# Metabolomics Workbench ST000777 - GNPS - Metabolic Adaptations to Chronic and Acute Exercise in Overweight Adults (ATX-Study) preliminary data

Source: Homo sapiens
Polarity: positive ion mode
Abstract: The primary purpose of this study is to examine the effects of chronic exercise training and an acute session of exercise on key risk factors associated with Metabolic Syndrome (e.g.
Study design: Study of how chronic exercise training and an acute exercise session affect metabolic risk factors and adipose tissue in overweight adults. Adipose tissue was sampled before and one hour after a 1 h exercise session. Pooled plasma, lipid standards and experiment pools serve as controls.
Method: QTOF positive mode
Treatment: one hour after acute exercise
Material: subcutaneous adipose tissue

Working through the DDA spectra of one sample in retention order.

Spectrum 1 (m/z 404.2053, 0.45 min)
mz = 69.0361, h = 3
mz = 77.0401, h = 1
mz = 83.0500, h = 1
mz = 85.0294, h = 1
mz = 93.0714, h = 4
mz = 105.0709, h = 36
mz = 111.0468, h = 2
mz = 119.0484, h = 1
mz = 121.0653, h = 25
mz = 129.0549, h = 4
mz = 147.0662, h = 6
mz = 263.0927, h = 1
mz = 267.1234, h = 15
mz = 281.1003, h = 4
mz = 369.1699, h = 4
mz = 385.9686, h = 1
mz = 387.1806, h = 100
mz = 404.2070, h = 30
C22H30NO6+; most likely C22H26O6 as [M+NH4]+. No structure assigned.
Peaks: 105.0709 = C8H9+; 121.0653 = C8H9O+; 147.0662 = C6H11O4+; 267.1234 = C14H19O5+ (C8H11NO lost); 369.1699 = C22H25O5+ (H2O + NH3 lost); 387.1806 = C22H27O6+ (NH3 lost); 404.2070 = C22H30NO6+ (precursor)
Possible structures for C22H26O6 [M+NH4]+ (probability): Cc1ccc(C2OC3COC(c4ccc(C)cc4)OC3C(C(O)CO)O2)cc1: 0.47; Cc1cccc(C2OC3COC(c4cccc(C)c4)OC3C(C(O)CO)O2)c1: 0.06; Cc1ccccc1C1OC2COC(c3ccccc3C)OC2C(C(O)CO)O1: 0.05; Cc1ccc(C2OCC(C3OC(c4ccc(C)cc4)OC3C(O)CO)O2)cc1: 0.04; none of these: 0.38

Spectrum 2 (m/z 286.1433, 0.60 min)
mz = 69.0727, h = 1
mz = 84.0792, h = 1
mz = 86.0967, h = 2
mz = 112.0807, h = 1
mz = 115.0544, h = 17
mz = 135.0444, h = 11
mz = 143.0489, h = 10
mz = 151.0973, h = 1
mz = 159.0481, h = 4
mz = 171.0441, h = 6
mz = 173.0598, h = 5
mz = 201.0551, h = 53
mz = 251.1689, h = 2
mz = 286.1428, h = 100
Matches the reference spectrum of Piperine. Formula C17H19NO3, ion [M+H]+, structure C1CCCN(C(=O)C=CC=Cc2ccc3c(c2)OCO3)C1. A positional isomer or stereoisomer could give the same spectrum. Compound class: Alkaloids and derivatives.
Peaks: 86.0967 = C5H12N+; 115.0544 = C9H7+ (C8H13NO3 lost); 135.0444 = C8H7O2+ (C9H13NO lost); 143.0489 = C10H7O+ (C7H13NO2 lost); 171.0441 = C11H7O2+ (C6H13NO lost); 173.0598 = C11H9O2+ (C6H11NO lost); 201.0551 = C12H9O3+ (C5H11N lost); 286.1428 = C17H20NO3+ (precursor)

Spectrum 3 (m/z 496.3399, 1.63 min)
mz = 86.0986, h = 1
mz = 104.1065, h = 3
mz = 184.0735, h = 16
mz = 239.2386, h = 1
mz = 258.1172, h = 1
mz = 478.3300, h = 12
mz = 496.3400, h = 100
LPC 16:0, C24H50NO7P, [M+H]+; lysophosphatidylcholine by its class-specific fragments.
Peaks: 104.1065 = C5H14NO+; 184.0735 = C5H15NO4P+; 478.3300 = C24H49NO6P+ (H2O lost); 496.3400 = C24H51NO7P+ (precursor)

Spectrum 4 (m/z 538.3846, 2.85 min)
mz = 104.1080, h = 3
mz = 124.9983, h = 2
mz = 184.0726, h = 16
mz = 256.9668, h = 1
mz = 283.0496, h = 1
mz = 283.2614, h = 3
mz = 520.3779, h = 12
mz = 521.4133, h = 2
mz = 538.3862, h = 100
[M+H]+ of LPC 19:0, C27H56NO7P (rule-based lipid annotation). The spectrum gives chain length, not branching or attachment site.
Peaks: 184.0726 = C5H15NO4P+; 520.3779 = C27H55NO6P+ (H2O lost); 538.3862 = C27H57NO7P+ (precursor)

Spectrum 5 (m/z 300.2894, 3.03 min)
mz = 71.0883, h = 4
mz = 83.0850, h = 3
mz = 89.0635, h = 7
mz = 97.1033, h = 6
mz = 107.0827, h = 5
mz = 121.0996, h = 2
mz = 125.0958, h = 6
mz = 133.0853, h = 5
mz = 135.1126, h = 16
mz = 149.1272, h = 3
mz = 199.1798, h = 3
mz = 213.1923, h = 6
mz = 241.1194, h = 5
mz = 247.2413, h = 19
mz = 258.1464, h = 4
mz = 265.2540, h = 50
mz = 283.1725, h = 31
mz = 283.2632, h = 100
C18H38NO2+; most likely C18H34O2 as [M+NH4]+. No structure assigned.
Peaks: 125.0958 = C8H13O+ (C10H25NO lost); 247.2413 = C18H31+ (2 H2O + NH3 lost); 265.2540 = C18H33O+ (H2O + NH3 lost); 283.2632 = C18H35O2+ (NH3 lost)
